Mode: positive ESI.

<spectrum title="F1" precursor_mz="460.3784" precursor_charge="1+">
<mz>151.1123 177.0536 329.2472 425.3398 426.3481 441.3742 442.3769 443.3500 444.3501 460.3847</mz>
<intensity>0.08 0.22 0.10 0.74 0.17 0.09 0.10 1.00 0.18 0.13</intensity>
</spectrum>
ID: Assigned ions: 444.3501 C28H46NO3+, 443.3500 C29H47O3+, 425.3398 C29H45O2+, 177.0536 C10H9O3+. Ion formula C29H50NO3+; adduct and structure open. Eluted at 709 s.

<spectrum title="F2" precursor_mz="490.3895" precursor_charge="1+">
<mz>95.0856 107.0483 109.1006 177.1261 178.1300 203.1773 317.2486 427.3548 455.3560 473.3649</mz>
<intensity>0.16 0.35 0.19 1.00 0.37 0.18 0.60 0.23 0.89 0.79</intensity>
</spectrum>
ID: Tentative composition C30H52NO4+. Eluted at 730 s.

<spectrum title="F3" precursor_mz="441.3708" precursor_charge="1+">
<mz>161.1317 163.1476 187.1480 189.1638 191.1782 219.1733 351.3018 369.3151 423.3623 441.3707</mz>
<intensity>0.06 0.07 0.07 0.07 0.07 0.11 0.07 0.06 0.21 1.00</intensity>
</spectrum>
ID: Fragments: 423.3623 C30H47O+, 219.1733 C15H23O+, 191.1782 C14H23+, 189.1638 C14H21+, 187.1480 C14H19+, 163.1476 C12H19+. Ion formula C30H49O2+; adduct and structure open. Likely class: Prenol lipids. Eluted at 708 s.

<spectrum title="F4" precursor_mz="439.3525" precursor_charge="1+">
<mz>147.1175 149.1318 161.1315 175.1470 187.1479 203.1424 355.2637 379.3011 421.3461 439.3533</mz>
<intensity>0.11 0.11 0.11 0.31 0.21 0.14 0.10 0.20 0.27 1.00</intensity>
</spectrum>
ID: Main product ions: 421.3461 C30H45O+, 175.1470 C13H19+. Ion formula C30H47O2+; adduct and structure open. Eluted at 699 s.

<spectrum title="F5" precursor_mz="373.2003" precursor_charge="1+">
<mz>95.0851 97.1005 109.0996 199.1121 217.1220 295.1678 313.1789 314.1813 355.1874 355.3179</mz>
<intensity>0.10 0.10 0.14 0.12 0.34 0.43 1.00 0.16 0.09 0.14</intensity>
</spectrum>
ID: Ion formula C22H29O5+; adduct and structure open. Eluted at 712 s.

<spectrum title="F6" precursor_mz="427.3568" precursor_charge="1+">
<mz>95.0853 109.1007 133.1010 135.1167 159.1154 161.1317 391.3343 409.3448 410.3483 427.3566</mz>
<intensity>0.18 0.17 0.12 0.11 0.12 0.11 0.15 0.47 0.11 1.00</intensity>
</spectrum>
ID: Fragment formulas: 409.3448 C29H45O+, 391.3343 C29H43+, 159.1154 C12H15+, 135.1167 C10H15+, 109.1007 C8H13+, 95.0853 C7H11+. Tentative composition C29H47O2+. Eluted at 738 s.

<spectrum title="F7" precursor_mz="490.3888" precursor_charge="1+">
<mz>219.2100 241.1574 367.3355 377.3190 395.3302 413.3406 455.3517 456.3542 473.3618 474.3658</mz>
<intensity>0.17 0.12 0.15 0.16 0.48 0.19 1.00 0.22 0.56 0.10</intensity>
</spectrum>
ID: Ion formula C30H52NO4+; adduct and structure open. Eluted at 740 s.

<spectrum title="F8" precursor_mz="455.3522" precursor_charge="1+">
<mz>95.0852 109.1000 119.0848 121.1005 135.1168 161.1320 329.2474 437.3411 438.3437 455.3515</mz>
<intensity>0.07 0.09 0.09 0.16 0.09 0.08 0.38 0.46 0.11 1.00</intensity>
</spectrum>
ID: Ion formula C30H47O3+; adduct and structure open. Eluted at 751 s.

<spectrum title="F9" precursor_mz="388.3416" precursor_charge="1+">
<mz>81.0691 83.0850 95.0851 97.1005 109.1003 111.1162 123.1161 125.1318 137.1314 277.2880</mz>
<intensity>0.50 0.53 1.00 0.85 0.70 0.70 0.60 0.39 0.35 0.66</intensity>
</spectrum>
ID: Fragments: 109.1003 C8H13+, 97.1005 C7H13+, 95.0851 C7H11+. Ion C22H46NO4+, likely [M+NH4]+ of C22H42O4; structure open. Eluted at 745 s.

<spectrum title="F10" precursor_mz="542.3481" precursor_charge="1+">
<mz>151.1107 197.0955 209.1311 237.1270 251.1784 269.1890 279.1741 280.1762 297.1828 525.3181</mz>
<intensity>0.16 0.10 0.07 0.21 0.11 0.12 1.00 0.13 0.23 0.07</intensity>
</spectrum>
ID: Peaks explained: 297.1828 C20H25O2+, 279.1741 C20H23O+, 269.1890 C19H25O+, 251.1784 C19H23+, 237.1270 C17H17O+, 151.1107 C10H15O+. Ion C32H48NO6+, likely [M+NH4]+ of C32H44O6; structure open. Eluted at 716 s.

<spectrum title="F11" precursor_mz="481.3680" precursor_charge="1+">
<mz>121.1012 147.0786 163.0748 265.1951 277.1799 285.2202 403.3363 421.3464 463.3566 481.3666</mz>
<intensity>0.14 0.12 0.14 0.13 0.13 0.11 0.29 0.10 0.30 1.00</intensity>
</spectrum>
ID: Ion formula C32H49O3+; adduct and structure open. Eluted at 741 s.

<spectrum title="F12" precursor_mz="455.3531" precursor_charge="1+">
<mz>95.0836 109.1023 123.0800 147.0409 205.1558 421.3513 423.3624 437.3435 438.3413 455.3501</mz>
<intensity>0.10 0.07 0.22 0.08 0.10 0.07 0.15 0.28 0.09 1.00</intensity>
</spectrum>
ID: Ion formula C30H47O3+; adduct and structure open. Eluted at 732 s.

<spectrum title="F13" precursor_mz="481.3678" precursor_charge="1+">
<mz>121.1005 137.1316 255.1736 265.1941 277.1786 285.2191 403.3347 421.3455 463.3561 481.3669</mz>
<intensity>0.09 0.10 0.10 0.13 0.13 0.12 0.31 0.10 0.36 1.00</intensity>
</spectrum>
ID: Fragment formulas: 463.3561 C32H47O2+, 403.3347 C30H43+, 285.2191 C20H29O+, 277.1786 C17H25O3+, 265.1941 C20H25+, 255.1736 C18H23O+. Ion formula C32H49O3+; adduct and structure open. Eluted at 742 s.

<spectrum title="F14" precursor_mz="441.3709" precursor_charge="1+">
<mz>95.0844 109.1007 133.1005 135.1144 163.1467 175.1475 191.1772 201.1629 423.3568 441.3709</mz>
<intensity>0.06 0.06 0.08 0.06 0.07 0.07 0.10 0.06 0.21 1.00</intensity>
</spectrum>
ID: Peaks explained: 423.3568 C30H47O+, 191.1772 C14H23+, 175.1475 C13H19+. Ion formula C30H49O2+; adduct and structure open. Eluted at 718 s.

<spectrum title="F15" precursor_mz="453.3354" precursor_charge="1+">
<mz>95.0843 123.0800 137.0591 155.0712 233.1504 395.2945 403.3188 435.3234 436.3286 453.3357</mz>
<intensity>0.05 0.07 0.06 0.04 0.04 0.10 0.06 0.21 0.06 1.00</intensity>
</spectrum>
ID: Ion formula C28H46NaO3+; adduct and structure open. Another ion of the same compound would help confirm this. Eluted at 725 s.

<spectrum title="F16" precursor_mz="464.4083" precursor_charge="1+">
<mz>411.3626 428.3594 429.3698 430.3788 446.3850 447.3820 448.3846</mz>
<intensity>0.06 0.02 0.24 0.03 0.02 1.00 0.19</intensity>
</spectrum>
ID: Ion C29H54NO3+, likely [M+NH4]+ of C29H50O3; structure open. Eluted at 719 s.

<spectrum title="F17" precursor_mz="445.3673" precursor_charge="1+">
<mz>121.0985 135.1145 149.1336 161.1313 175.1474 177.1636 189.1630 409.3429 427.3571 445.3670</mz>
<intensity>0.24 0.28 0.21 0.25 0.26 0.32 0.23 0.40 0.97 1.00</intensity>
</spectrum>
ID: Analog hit: 5beta-Cholestane-3alpha,7alpha,26-triol | CC(CO)CCCC(C)C1CCC2C3C(O)CC4CC(O)CCC4(C)C3CCC12C | [M+H-H2O]+ | delta +42.0106 | +C2H2O. That gives C29H49O3+. The formula is firmer than the structure. Eluted at 698 s.

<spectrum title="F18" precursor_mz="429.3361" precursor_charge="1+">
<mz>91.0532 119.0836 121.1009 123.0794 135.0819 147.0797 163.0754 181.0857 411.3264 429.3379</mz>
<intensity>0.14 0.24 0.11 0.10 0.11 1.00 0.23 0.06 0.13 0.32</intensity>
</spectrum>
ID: Tentative composition C28H45O3+. Eluted at 749 s.

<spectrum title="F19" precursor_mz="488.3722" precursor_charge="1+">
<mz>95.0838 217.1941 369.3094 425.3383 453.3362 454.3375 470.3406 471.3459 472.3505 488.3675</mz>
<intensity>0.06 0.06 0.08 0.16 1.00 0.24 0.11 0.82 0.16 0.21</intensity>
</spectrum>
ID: Peaks explained: 471.3459 C30H47O4+, 453.3362 C30H45O3+, 425.3383 C29H45O2+. Ion C30H50NO4+, likely [M+NH4]+ of C30H46O4; structure open. Eluted at 706 s.

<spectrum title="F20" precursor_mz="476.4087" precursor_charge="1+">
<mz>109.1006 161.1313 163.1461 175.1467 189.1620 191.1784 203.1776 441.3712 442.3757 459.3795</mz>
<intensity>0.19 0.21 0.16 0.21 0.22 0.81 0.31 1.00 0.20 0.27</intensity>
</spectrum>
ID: Peaks explained: 441.3712 C30H49O2+, 191.1784 C14H23+. Ion formula C30H54NO3+; adduct and structure open. Eluted at 752 s.

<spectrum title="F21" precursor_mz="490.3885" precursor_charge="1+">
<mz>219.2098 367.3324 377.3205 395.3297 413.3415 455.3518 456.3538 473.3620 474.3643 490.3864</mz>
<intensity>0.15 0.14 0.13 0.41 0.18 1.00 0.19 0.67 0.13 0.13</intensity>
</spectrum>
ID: Peaks explained: 473.3620 C30H49O4+, 455.3518 C30H47O3+, 413.3415 C28H45O2+, 395.3297 C28H43O+, 367.3324 C27H43+, 219.2098 C16H27+. Ion formula C30H52NO4+; adduct and structure open. Eluted at 739 s.

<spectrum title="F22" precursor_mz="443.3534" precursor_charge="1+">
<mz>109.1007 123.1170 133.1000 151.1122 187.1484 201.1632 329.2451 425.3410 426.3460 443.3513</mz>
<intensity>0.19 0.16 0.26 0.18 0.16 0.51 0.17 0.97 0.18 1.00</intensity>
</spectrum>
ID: Ion formula C29H47O3+; adduct and structure open. Eluted at 714 s.

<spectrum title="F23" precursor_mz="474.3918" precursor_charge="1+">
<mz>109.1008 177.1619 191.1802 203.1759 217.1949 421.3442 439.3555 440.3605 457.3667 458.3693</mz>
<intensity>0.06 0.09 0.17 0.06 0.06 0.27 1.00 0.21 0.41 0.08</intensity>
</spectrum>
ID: Ion C30H52NO3+, likely [M+NH4]+ of C30H48O3; structure open. Eluted at 739 s.

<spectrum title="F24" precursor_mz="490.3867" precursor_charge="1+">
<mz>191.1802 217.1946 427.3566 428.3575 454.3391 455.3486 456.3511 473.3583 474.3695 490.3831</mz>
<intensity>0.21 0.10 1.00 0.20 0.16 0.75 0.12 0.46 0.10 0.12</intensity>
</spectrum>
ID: Fragment formulas: 473.3583 C30H49O4+, 455.3486 C30H47O3+, 427.3566 C29H47O2+, 191.1802 C14H23+. Ion C30H52NO4+, likely [M+NH4]+ of C30H48O4; structure open. Eluted at 707 s.

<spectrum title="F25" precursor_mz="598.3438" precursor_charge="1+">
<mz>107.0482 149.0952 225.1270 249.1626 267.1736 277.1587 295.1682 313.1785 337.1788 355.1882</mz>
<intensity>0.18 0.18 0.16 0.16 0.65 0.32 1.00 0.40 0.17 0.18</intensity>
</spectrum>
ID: Ion C34H48NO8+, likely [M+NH4]+ of C34H44O8; structure open. Eluted at 704 s.

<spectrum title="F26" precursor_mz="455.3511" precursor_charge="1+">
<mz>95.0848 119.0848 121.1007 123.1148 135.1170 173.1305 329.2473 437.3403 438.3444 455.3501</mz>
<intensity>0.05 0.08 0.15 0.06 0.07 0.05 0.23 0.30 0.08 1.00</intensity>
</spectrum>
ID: Ion formula C30H47O3+; adduct and structure open. Eluted at 741 s.

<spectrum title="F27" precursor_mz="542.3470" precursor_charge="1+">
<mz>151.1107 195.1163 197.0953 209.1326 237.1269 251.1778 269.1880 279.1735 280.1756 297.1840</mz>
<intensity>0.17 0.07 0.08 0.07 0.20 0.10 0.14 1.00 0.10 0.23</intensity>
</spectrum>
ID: Assigned ions: 297.1840 C20H25O2+, 279.1735 C20H23O+, 237.1269 C17H17O+, 151.1107 C10H15O+. Ion C32H48NO6+, likely [M+NH4]+ of C32H44O6; structure open. Eluted at 715 s.

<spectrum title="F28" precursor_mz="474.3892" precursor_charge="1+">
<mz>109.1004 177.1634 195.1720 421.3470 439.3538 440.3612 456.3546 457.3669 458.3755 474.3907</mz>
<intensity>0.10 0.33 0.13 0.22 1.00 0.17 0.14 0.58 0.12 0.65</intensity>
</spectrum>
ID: Ion C30H52NO3+, likely [M+NH4]+ of C30H48O3; structure open. Eluted at 742 s.

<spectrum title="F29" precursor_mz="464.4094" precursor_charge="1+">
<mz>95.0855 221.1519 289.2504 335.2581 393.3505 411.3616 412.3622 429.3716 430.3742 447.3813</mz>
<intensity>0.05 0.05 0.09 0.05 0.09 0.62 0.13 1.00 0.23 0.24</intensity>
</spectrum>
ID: Ion C29H54NO3+, likely [M+NH4]+ of C29H50O3; structure open. Eluted at 726 s.

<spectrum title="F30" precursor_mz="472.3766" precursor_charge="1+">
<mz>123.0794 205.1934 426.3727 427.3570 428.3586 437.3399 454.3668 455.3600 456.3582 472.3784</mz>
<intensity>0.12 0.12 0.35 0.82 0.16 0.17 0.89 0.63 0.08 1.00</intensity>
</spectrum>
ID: Ion formula C30H50NO3+; adduct and structure open. Eluted at 699 s.

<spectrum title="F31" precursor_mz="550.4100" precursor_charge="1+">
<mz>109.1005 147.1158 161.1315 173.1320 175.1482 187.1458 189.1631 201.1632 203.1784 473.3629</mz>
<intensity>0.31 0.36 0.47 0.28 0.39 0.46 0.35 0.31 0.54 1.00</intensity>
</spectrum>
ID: Main product ions: 473.3629 C30H49O4+, 203.1784 C15H23+, 189.1631 C14H21+, 187.1458 C14H19+, 175.1482 C13H19+, 147.1158 C11H15+. Ion C32H56NO6+, likely [M+NH4]+ of C32H52O6; structure open. Eluted at 736 s.

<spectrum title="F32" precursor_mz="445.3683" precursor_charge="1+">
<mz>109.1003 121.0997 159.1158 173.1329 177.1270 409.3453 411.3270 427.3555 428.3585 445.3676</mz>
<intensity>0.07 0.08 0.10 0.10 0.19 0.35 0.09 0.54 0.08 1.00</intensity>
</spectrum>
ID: Main product ions: 427.3555 C29H47O2+, 409.3453 C29H45O+, 177.1270 C12H17O+, 159.1158 C12H15+. Ion formula C29H49O3+; adduct and structure open. Eluted at 701 s.

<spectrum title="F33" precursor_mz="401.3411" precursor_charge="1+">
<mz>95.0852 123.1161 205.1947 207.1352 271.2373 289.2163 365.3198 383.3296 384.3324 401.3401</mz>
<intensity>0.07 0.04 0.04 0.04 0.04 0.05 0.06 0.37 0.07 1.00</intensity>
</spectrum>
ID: Main product ions: 383.3296 C27H43O+, 95.0852 C7H11+. Ion formula C27H45O2+; adduct and structure open. Likely class: Steroids and steroid derivatives. Eluted at 723 s.
Chance of each structure for C27H44O2 [M+H]+: alfacalcidol, C=C1C(=CC=C2CCCC3(C)C2CCC3C(C)CCCC(C)C)CC(O)CC1O (0.19) | cholesta-5,7-dien-3beta,24S-diol, CC(C)C(O)CCC(C)C1CCC2C3=CC=C4CC(O)CCC4(C)C3CCC21C (0.06) | 3beta-hydroxy-5-cholesten-26-al, CC(C=O)CCCC(C)C1CCC2C3CC=C4CC(O)CCC4(C)C3CCC12C (0.05) | 25-epoxycholesterol, CC(CCC1OC1(C)C)C1CCC2C3CC=C4CC(O)CCC4(C)C3CCC12C (0.04) | not listed (0.66)

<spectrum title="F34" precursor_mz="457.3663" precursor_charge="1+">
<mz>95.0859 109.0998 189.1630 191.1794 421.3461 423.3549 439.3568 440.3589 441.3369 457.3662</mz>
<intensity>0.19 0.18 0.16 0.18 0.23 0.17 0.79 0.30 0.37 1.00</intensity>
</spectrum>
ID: Ion formula C30H49O3+; adduct and structure open. Eluted at 737 s.

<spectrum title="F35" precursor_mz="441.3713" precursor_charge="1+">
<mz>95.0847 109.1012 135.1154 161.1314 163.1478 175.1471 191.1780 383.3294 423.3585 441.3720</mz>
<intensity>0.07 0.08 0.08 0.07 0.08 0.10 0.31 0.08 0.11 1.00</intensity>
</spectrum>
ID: Fragment formulas: 423.3585 C30H47O+, 383.3294 C27H43O+, 191.1780 C14H23+, 175.1471 C13H19+, 135.1154 C10H15+, 109.1012 C8H13+. Ion formula C30H49O2+; adduct and structure open. Eluted at 744 s.

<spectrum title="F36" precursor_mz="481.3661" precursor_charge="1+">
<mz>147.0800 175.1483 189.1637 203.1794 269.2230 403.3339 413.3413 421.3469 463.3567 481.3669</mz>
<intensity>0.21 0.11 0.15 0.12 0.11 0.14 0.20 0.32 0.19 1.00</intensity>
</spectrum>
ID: Ion formula C32H49O3+; adduct and structure open. Eluted at 721 s.

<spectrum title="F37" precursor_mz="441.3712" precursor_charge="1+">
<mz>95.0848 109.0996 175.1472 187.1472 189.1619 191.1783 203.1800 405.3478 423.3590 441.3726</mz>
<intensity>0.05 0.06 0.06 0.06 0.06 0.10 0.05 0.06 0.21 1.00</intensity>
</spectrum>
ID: Ion formula C30H49O2+; adduct and structure open. Likely class: Prenol lipids. Eluted at 722 s.

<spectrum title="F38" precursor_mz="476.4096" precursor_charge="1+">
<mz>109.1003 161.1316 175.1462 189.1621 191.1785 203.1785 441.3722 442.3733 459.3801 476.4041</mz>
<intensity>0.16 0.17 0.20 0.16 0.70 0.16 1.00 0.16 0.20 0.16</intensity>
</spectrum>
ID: Assigned ions: 459.3801 C30H51O3+, 441.3722 C30H49O2+, 191.1785 C14H23+, 189.1621 C14H21+, 175.1462 C13H19+, 109.1003 C8H13+. Ion C30H54NO3+, likely [M+NH4]+ of C30H50O3; structure open. Eluted at 746 s.

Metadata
Species: Euphorbia milii
Mass spectrometer: Maxis II q-TOF
Preparation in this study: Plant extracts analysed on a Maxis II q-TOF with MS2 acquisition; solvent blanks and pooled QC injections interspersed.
Dataset: Various plant parts
Accession: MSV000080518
